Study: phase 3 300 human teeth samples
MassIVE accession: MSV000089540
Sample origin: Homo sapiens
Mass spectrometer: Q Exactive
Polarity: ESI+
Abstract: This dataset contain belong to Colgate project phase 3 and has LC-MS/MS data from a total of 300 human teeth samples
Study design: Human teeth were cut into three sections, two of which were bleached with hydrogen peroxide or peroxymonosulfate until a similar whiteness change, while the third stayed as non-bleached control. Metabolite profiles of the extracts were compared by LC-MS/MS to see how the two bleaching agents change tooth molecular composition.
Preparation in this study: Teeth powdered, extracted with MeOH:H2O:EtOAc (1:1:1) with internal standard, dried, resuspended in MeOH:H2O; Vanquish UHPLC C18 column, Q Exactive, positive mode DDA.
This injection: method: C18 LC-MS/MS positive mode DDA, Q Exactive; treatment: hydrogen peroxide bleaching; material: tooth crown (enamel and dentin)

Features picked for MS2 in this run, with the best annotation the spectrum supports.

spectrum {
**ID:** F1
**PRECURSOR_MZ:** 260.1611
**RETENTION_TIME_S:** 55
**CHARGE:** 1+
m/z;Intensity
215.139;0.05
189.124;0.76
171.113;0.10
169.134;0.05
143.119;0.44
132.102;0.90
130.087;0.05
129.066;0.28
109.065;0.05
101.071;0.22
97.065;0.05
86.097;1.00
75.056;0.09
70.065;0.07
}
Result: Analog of Gly-Ile (CCC(C)C(NC(=O)CN)C(=O)O); mass difference +71.0371, +C3H5NO. Likely C11H21N3O4, observed as [M+H]+. Treat the relationship as a lead only.
Peak formulas, by exact mass: 70.065 C4H8N+; 75.056 C2H7N2O+; 86.097 C5H12N+; 130.087 C6H12NO2+; 132.102 C6H14NO2+; 143.119 C7H15N2O+; 171.113 C8H15N2O2+ (loss of C3H7NO2); 189.124 C8H17N2O3+ (loss of C3H5NO); 215.139 C10H19N2O3+ (loss of CH3NO)

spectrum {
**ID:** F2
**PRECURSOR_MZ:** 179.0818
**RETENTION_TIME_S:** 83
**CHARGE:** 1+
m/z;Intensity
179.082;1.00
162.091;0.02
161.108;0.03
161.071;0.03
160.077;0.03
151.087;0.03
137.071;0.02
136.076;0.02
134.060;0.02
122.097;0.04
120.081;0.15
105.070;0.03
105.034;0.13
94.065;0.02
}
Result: Ion formula probably C9H11N2O2+.
Peak formulas, by exact mass: 94.065 C6H8N+ (loss of C3H3NO2); 105.034 C7H5O+ (loss of C2H6N2O); 105.070 C8H9+ (loss of CH2N2O2); 120.081 C8H10N+ (loss of CHNO2); 134.060 C8H8NO+ (loss of CH3NO); 136.076 C8H10NO+ (loss of HNCO); 137.071 C7H9N2O+ (loss of C2H2O); 151.087 C8H11N2O+ (loss of CO); 161.071 C9H9N2O+ (loss of H2O); 179.082 C9H11N2O2+ precursor

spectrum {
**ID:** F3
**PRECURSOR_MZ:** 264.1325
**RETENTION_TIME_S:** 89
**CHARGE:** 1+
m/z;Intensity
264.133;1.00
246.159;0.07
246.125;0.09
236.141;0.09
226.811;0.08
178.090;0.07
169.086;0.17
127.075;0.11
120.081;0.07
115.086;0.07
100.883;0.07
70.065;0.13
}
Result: Ion formula C11H19N3NaO3+; adduct and structure open. Likely class: Carboxylic acids and derivatives. Another ion of the same compound would help confirm this.
Peak formulas, by exact mass: 70.065 C4H8N+; 115.086 C5H11N2O+; 120.081 C8H10N+; 127.075 C7H11O2+; 169.086 C9H13O3+ (loss of C2H6N3Na); 264.133 C11H19N3NaO3+ precursor

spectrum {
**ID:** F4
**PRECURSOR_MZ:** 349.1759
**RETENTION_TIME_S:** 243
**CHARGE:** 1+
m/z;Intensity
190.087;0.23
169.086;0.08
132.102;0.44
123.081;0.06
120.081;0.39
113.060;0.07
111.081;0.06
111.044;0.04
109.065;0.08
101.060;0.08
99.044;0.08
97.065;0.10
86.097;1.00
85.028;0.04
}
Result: Ion C18H25N2O5+, likely [M+H]+ of C18H24N2O5; structure open. Likely class: Carboxylic acids and derivatives.
Peak formulas, by exact mass: 86.097 C5H12N+; 97.065 C6H9O+; 99.044 C5H7O2+; 101.060 C5H9O2+; 109.065 C7H9O+; 111.081 C7H11O+; 113.060 C6H9O2+; 120.081 C8H10N+; 123.081 C8H11O+; 132.102 C6H14NO2+; 169.086 C9H13O3+; 190.087 C11H12NO2+

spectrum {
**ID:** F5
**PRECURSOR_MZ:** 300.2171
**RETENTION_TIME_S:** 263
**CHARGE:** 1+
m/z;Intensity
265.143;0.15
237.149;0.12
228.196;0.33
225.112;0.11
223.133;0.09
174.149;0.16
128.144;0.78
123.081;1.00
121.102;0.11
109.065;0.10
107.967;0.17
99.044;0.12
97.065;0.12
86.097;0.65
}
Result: Ion formula C16H30NO4+; adduct and structure open.
Peak formulas, by exact mass: 86.097 C5H12N+; 97.065 C6H9O+; 99.044 C5H7O2+; 109.065 C7H9O+; 121.102 C9H13+; 123.081 C8H11O+; 128.144 C8H18N+; 174.149 C9H20NO2+; 223.133 C13H19O3+ (loss of C3H11NO); 228.196 C13H26NO2+ (loss of C3H4O2); 237.149 C14H21O3+ (loss of C2H9NO)

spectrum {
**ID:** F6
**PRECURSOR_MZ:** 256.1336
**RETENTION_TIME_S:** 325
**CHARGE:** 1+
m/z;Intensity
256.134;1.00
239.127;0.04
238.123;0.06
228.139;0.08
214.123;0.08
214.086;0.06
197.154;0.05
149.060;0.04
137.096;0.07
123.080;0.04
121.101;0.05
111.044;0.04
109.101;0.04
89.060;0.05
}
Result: Ion formula C16H18NO2+; adduct and structure open.
Peak formulas, by exact mass: 109.101 C8H13+; 111.044 C6H7O2+; 121.101 C9H13+; 123.080 C8H11O+; 137.096 C9H13O+; 149.060 C9H9O2+; 214.086 C13H12NO2+ (loss of C3H6); 214.123 C14H16NO+ (loss of C2H2O); 228.139 C15H18NO+ (loss of CO); 238.123 C16H16NO+ (loss of H2O); 256.134 C16H18NO2+ precursor

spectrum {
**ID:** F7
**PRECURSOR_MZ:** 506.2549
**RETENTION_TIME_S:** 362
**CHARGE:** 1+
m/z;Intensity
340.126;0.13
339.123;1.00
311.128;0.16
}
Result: Not annotated.

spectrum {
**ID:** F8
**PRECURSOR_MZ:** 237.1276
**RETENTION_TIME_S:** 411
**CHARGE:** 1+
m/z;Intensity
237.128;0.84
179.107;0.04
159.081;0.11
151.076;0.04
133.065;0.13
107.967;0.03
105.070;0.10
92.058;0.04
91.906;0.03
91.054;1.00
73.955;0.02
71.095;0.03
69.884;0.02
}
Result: Ion formula C17H17O+; adduct and structure open.
Peak formulas, by exact mass: 91.054 C7H7+; 105.070 C8H9+; 133.065 C9H9O+; 159.081 C11H11O+ (loss of C6H6); 237.128 C17H17O+ precursor
